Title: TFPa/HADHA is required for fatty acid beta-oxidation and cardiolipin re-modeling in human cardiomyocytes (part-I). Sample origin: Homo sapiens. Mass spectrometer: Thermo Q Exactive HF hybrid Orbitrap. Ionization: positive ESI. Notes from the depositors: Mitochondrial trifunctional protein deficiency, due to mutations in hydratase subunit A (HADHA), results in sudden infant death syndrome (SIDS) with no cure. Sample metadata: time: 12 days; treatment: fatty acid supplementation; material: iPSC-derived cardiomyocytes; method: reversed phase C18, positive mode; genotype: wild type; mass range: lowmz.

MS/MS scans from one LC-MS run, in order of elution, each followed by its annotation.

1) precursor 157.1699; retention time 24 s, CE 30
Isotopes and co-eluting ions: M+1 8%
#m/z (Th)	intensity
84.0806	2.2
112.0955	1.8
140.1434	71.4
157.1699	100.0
Ion C9H21N2+, likely [M+H]+ of C9H20N2; structure open.
Chance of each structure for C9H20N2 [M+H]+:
  4-Amino-2,2,6,6-tetramethylpyridine, CC1(C)CC(N)CC(C)(C)N1: 16%
  none of these: 84%
Peak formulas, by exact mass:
  140.1434: C9H18N+ (NH3 lost)
  157.1699: precursor

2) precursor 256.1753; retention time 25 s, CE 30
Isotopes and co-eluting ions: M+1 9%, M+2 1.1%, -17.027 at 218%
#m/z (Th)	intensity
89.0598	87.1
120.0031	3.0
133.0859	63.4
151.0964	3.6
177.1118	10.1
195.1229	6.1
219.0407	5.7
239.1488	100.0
C10H22O6, seen as [M+NH4]+; assigned to pentaethylene glycol, OCCOCCOCCOCCOCCO. Class: Organooxygen compounds.
Chance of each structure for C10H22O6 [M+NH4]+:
  pentaethylene glycol, OCCOCCOCCOCCOCCO: 91%
  none of these: 9%
Peak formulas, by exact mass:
  89.0598: C4H9O2+ (*CCOCCO)
  133.0859: C6H13O3+ (*CCOCCOCCO)
  177.1118: C8H17O4+ (*CCOCCOCCOCCO)
  195.1229: C8H19O5+ (*OCCOCCOCCOCCO)
  239.1488: C10H23O6+ (NH3 lost)

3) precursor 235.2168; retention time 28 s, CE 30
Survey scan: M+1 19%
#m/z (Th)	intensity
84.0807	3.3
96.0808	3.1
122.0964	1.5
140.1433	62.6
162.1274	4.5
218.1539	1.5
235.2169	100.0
Ion C15H27N2+, likely [M+H]+ of C15H26N2; structure open.
Chance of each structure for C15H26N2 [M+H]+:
  4-(2,5-dimethylpyrrol-1-yl)-2,2,6,6-tetramethylpiperidine, Cc1ccc(C)n1C1CC(C)(C)NC(C)(C)C1: 11%
  none of these: 89%
Peak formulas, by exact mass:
  84.0807: C5H10N+
  96.0808: C6H10N+
  140.1433: C9H18N+ (C6H9N lost)
  162.1274: C11H16N+ (C4H11N lost)
  235.2169: precursor

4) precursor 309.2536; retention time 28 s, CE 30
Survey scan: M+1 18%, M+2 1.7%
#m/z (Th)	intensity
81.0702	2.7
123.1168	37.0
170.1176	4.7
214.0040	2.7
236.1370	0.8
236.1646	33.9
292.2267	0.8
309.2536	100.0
Ion C18H33N2O2+, likely [M+H]+ of C18H32N2O2; structure open.
Peak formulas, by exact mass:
  81.0702: C6H9+
  123.1168: C9H15+
  170.1176: C9H16NO2+
  236.1646: C14H22NO2+ (C4H11N lost)
  309.2536: precursor

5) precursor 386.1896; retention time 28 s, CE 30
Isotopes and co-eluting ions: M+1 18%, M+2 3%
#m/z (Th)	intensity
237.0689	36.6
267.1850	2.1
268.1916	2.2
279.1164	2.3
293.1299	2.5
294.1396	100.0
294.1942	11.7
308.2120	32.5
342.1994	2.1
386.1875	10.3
C21H28N3O2S+ fits the precursor and fragments; [M+H]+ of C21H27N3O2S. Structure not assigned.
Peak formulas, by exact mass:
  237.0689: C11H13N2O2S+
  294.1396: C15H22N2O2S+•
  308.2120: C20H26N3+ (CH2O2S lost)
  386.1875: precursor

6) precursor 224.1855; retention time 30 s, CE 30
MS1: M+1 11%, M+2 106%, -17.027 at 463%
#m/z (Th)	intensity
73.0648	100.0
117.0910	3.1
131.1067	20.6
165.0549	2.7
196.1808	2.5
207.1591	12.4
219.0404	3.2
Ion C10H26NO4+, likely [M+NH4]+ of C10H22O4; structure open. Class: Organooxygen compounds.
Chance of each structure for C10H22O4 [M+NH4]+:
  COCC(C)OCC(C)OCC(C)O: 25%
  none of these: 75%
Peak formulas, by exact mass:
  73.0648: C4H9O+
  131.1067: C7H15O2+ (C3H11NO2 lost)
  207.1591: C10H23O4+ (NH3 lost)

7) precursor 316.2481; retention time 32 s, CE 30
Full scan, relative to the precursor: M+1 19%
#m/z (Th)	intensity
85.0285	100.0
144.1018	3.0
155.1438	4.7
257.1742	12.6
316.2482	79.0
Level 3: CAR 10:0 | C17H33NO4 | [M+H]+.
Peak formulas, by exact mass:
  85.0285: C4H5O2+
  155.1438: C10H19O+
  257.1742: C14H25O4+ (C3H9N lost)
  316.2482: precursor

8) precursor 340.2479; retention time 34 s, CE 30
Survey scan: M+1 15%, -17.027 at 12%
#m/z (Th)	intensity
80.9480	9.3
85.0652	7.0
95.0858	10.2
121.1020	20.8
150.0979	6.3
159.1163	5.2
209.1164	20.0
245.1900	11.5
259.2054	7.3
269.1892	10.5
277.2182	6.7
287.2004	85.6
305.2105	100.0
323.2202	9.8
Ion C19H34NO4+, likely [M+NH4]+ of C19H30O4; structure open.
Peak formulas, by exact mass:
  85.0652: C5H9O+
  95.0858: C7H11+
  121.1020: C9H13+
  159.1163: C12H15+
  209.1164: C12H17O3+
  245.1900: C17H25O+ (C2H9NO3 lost)
  259.2054: C18H27O+ (CH7NO3 lost)
  269.1892: C19H25O+ (H9NO3 lost)
  287.2004: C19H27O2+ (2 H2O + NH3 lost)
  305.2105: C19H29O3+ (H2O + NH3 lost)

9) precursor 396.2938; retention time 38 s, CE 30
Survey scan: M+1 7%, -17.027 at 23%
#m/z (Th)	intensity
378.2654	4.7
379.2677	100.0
Level 4: C20H43FNO3S+.
Peak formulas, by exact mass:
  379.2677: C20H40FO3S+ (NH3 lost)

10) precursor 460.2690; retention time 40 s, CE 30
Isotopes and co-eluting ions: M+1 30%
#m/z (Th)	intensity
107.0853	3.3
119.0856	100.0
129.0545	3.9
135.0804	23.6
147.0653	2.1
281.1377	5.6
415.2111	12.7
Level 4: C26H38NO6+.
Peak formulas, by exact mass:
  119.0856: C9H11+
  135.0804: C9H11O+
  281.1377: C15H21O5+
  415.2111: C24H31O6+ (C2H7N lost)

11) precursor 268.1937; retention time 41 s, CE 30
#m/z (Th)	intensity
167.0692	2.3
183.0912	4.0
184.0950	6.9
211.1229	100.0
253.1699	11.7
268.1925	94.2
Unknown.

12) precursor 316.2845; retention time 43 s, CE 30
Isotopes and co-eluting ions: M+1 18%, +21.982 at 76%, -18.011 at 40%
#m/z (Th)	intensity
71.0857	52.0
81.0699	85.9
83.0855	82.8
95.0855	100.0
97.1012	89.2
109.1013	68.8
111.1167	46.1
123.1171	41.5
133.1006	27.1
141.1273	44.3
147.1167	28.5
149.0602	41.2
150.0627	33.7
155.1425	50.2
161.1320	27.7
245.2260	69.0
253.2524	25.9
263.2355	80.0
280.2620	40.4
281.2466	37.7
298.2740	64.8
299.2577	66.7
Composition C18H38NO3+; not identified further.
Peak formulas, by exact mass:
  71.0857: C5H11+
  81.0699: C6H9+
  83.0855: C6H11+
  95.0855: C7H11+
  97.1012: C7H13+
  109.1013: C8H13+
  111.1167: C8H15+
  123.1171: C9H15+
  133.1006: C10H13+
  141.1273: C9H17O+
  147.1167: C11H15+
  155.1425: C10H19O+
  161.1320: C12H17+
  245.2260: C18H29+ (H9NO3 lost)
  253.2524: C17H33O+ (CH5NO2 lost)
  281.2466: C18H33O2+ (H2O + NH3 lost)
  298.2740: C18H36NO2+ (H2O lost)
  299.2577: C18H35O3+ (NH3 lost)

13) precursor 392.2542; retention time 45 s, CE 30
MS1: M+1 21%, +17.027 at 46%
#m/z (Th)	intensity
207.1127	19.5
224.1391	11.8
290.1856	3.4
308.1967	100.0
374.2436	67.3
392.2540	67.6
Composition C21H34N3O4+; not identified further. Class: Benzene and substituted derivatives.
Peak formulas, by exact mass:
  207.1127: C11H15N2O2+
  224.1391: C11H18N3O2+
  308.1967: C16H26N3O3+ (C5H8O lost)
  374.2436: C21H32N3O3+ (H2O lost)
  392.2540: precursor

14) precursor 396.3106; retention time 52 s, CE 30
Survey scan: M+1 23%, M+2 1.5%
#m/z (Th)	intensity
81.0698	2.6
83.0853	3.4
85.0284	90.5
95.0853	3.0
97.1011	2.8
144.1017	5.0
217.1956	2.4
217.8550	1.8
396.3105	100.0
Composition C23H42NO4+; not identified further. Class: Fatty Acyls.
Peak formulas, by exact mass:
  85.0284: C4H5O2+
  144.1017: C7H14NO2+
  396.3105: precursor

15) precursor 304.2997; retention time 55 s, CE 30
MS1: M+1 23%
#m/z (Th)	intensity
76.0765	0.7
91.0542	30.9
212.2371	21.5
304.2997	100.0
Composition C21H38N+; not identified further. Class: Benzene and substituted derivatives.
Peak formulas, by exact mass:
  91.0542: C7H7+
  212.2371: C14H30N+ (C7H8 lost)
  304.2997: precursor

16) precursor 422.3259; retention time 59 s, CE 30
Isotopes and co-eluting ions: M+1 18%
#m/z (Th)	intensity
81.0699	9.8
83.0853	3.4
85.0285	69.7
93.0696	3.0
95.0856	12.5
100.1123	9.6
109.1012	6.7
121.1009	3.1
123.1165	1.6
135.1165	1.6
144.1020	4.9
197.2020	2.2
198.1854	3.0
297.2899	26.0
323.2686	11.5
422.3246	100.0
Fragments are those of a acylcarnitine. Mass fits CAR 18:3, C25H43NO4, as [M+H]+.
Peak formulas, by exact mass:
  81.0699: C6H9+
  83.0853: C6H11+
  85.0285: C4H5O2+
  93.0696: C7H9+
  95.0856: C7H11+
  100.1123: C6H14N+
  109.1012: C8H13+
  121.1009: C9H13+
  144.1020: C7H14NO2+
  198.1854: C12H24NO+
  422.3246: precursor

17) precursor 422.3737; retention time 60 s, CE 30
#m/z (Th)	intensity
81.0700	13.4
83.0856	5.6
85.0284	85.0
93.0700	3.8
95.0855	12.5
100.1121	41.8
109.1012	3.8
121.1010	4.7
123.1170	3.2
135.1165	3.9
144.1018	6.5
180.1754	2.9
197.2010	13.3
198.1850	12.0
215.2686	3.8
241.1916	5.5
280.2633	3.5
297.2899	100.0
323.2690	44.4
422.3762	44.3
Ion C25H48N3O2+, likely [M+H]+ of C25H47N3O2; structure open.
Chance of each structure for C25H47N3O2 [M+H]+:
  O=C(CCCCCCCCCCCNC(=O)NC1CCCCC1)NC1CCCCC1 (in silico): 23%
  none of these: 77%
Peak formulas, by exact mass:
  81.0700: C6H9+
  83.0856: C6H11+
  85.0284: C4H5O2+
  95.0855: C7H11+
  100.1121: C6H14N+
  121.1010: C9H13+
  144.1018: C7H14NO2+
  197.2010: C12H25N2+
  198.1850: C12H24NO+
  241.1916: C13H25N2O2+
  297.2899: C18H37N2O+
  323.2690: C19H35N2O2+ (C6H13N lost)
  422.3762: precursor

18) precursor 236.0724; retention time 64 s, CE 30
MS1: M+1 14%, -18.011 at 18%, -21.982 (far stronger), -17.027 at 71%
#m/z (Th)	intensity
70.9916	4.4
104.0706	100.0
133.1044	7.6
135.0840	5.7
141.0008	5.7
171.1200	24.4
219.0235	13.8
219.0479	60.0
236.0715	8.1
No annotation.

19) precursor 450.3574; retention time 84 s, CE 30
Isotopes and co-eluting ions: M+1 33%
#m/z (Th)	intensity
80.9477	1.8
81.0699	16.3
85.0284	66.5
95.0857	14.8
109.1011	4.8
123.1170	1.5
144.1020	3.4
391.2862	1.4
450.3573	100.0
Lipid: CAR 20:3 (C27H47NO4, [M+H]+).
Peak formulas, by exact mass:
  81.0699: C6H9+
  85.0284: C4H5O2+
  95.0857: C7H11+
  109.1011: C8H13+
  144.1020: C7H14NO2+
  450.3573: precursor

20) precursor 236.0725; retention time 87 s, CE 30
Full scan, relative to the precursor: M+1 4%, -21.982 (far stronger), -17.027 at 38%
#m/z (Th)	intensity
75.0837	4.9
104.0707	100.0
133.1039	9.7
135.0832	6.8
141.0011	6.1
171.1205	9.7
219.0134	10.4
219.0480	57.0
Unknown.

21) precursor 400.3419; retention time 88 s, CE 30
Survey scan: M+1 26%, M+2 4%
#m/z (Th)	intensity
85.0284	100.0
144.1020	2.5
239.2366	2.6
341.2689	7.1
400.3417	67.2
Composition C23H46NO4+; not identified further. Class: Fatty Acyls.
Peak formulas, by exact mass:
  85.0284: C4H5O2+
  341.2689: C20H37O4+ (C3H9N lost)
  400.3417: precursor

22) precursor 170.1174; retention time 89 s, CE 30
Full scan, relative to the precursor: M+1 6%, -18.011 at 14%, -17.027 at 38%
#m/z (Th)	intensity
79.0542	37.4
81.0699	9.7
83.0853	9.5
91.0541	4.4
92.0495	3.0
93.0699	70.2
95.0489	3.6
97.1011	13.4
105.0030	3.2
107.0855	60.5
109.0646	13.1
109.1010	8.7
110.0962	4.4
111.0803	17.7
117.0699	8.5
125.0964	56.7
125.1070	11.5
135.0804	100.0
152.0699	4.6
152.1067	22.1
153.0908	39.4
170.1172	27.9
Composition C9H16NO2+; not identified further.
Peak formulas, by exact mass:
  79.0542: C6H7+ (C3H9NO2 lost)
  81.0699: C6H9+ (C3H7NO2 lost)
  83.0853: C6H11+ (C3H5NO2 lost)
  91.0541: C7H7+ (C2H9NO2 lost)
  93.0699: C7H9+ (C2H7NO2 lost)
  97.1011: C7H13+ (C2H3NO2 lost)
  107.0855: C8H11+ (CH5NO2 lost)
  109.0646: C7H9O+ (C2H7NO lost)
  109.1010: C8H13+ (CH3NO2 lost)
  110.0962: C7H12N+ (C2H4O2 lost)
  111.0803: C7H11O+ (C2H5NO lost)
  117.0699: C9H9+ (2 H2O + NH3 lost)
  125.0964: C8H13O+ (CH3NO lost)
  135.0804: C9H11O+ (H2O + NH3 lost)
  152.1067: C9H14NO+ (H2O lost)
  153.0908: C9H13O2+ (NH3 lost)
  170.1172: precursor

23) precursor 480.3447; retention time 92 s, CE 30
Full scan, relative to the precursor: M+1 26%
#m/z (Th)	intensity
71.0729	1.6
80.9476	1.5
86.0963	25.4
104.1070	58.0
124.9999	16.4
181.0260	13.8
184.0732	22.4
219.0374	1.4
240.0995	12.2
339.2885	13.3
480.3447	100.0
Ion C24H51NO6P+, likely [M+H]+ of C24H50NO6P; structure open. Class: Glycerophospholipids.
Peak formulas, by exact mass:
  86.0963: C5H12N+
  104.1070: C5H14NO+
  124.9999: C2H6O4P+
  181.0260: C5H10O5P+
  184.0732: C5H15NO4P+
  240.0995: C8H19NO5P+
  339.2885: C21H39O3+
  480.3447: precursor

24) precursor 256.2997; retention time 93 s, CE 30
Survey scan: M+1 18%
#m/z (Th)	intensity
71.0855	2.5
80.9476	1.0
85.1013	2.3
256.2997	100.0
Composition C17H38N+; not identified further.
Peak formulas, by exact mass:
  71.0855: C5H11+
  85.1013: C6H13+
  256.2997: precursor

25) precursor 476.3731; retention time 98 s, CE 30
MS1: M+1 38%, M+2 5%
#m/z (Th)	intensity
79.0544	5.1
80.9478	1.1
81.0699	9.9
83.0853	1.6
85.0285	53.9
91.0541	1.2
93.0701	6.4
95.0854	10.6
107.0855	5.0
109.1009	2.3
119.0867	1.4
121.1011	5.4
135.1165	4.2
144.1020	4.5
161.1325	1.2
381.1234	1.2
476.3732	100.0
Composition C29H50NO4+; not identified further. Class: Fatty Acyls.
Peak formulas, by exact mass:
  79.0544: C6H7+
  81.0699: C6H9+
  85.0285: C4H5O2+
  93.0701: C7H9+
  95.0854: C7H11+
  107.0855: C8H11+
  109.1009: C8H13+
  121.1011: C9H13+
  135.1165: C10H15+
  144.1020: C7H14NO2+
  476.3732: precursor
